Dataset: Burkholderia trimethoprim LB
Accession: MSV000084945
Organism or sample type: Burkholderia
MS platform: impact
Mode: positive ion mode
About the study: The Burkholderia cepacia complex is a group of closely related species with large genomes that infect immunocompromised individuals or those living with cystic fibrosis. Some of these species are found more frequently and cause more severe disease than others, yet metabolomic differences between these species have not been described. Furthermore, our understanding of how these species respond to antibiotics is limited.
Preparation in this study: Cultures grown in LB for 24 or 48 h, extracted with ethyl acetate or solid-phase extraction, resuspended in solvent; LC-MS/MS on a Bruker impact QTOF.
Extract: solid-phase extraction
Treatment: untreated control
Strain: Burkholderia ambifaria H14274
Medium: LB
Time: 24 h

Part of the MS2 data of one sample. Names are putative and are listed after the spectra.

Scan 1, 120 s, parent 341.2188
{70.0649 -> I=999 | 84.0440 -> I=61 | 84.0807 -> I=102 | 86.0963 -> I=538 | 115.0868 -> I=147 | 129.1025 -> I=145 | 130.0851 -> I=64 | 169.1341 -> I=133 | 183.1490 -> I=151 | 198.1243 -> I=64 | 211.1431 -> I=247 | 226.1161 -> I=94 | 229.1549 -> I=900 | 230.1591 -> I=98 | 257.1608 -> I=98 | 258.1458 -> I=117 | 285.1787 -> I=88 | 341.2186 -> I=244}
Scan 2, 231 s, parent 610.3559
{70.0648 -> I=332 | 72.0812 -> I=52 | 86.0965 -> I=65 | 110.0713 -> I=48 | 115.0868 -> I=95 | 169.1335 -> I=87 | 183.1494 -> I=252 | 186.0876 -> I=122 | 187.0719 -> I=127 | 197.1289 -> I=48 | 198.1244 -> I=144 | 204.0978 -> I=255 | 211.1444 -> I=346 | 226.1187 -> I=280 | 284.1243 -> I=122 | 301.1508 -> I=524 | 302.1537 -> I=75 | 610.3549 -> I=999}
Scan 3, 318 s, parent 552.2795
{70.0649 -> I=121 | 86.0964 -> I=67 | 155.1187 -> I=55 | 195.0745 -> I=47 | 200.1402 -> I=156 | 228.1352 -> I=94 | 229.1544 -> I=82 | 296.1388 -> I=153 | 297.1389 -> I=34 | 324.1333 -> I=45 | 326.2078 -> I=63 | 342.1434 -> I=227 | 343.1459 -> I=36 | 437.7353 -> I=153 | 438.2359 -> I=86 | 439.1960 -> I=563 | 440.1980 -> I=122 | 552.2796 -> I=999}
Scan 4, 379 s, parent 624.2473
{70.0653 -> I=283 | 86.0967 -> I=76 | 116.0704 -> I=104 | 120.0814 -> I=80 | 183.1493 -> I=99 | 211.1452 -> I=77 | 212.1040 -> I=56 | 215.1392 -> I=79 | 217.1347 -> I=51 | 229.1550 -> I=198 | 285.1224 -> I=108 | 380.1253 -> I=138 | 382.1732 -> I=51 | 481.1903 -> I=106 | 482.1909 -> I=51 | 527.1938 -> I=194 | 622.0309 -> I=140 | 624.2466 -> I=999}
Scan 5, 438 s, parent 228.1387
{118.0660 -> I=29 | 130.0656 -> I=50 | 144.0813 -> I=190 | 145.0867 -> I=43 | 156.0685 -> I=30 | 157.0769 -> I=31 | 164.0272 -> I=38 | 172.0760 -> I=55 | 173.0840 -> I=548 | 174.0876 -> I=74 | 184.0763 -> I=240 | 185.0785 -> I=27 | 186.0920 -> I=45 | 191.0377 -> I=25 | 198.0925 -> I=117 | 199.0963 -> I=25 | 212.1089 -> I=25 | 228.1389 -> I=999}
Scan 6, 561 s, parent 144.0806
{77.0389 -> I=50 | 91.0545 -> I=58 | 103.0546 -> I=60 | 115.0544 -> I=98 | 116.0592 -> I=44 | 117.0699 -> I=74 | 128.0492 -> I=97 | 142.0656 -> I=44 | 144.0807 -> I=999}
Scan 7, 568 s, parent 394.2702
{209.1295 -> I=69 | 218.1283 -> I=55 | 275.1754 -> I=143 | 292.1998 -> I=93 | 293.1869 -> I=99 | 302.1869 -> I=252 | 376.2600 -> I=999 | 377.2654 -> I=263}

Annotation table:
1 (341.2188): Main product ions: 229.1549 C11H21N2O3+, 115.0868 C5H11N2O+, 86.0963 C5H12N+, 70.0649 C4H8N+. C16H29N4O4+; most likely C16H28N4O4 as [M+H]+. No structure assigned. (p = 0.94)
2 (610.3559): Main product ions: 301.1508 C12H21N4O5+, 211.1444 C11H19N2O2+, 70.0648 C4H8N+. Ion formula C28H48N7O8+; adduct and structure open. (p = 0.98)
3 (552.2795): C27H39N5NaO6+; most likely C27H39N5O6 as [M+Na]+. No structure assigned.
Candidates for C27H39N5O6 [M+Na]+, with the chance of each: CCC(C)C(NC(=O)C1CCCN1C(=O)C(Cc1ccccc1)NC(=O)CNC(=O)C1CCCN1)C(=O)O (in silico) (7%) | CCC(C)C(NC(=O)C1CCCN1C(=O)C(Cc1ccccc1)NC(=O)C1CCCN1C(=O)CN)C(=O)O (4%) | CC(C)CC(NC(=O)C1CCCN1C(=O)C(Cc1ccccc1)NC(=O)CNC(=O)C1CCCN1)C(=O)O (in silico) (3%) | not listed (86%)
4 (624.2473): C29H39N5NaO7S+; most likely C29H39N5O7S as [M+Na]+. No structure assigned.
5 (228.1387): Peaks explained: 198.0925 C13H12NO+, 184.0763 C12H10NO+, 144.0813 C10H10N+. C15H18NO+ fits the precursor and fragments; [M+H]+ of C15H17NO. Structure not assigned.
6 (144.0806): Main product ions: 128.0492 C9H6N+, 115.0544 C9H7+. Formula C10H9N, ion [M+H]+. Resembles 2-Methylquinoline (Cc1ccc2ccccc2n1) but not peak for peak; possibly an isomer.
7 (394.2702): C21H36N3O4+; most likely C21H35N3O4 as [M+H]+. No structure assigned.
Candidates for C21H35N3O4 [M+H]+, with the chance of each: CC(C)(C)C(=O)NCC1OC(Cc2cc(CN3CCCCC3)on2)CCC1O (in silico) (10%) | not listed (90%)
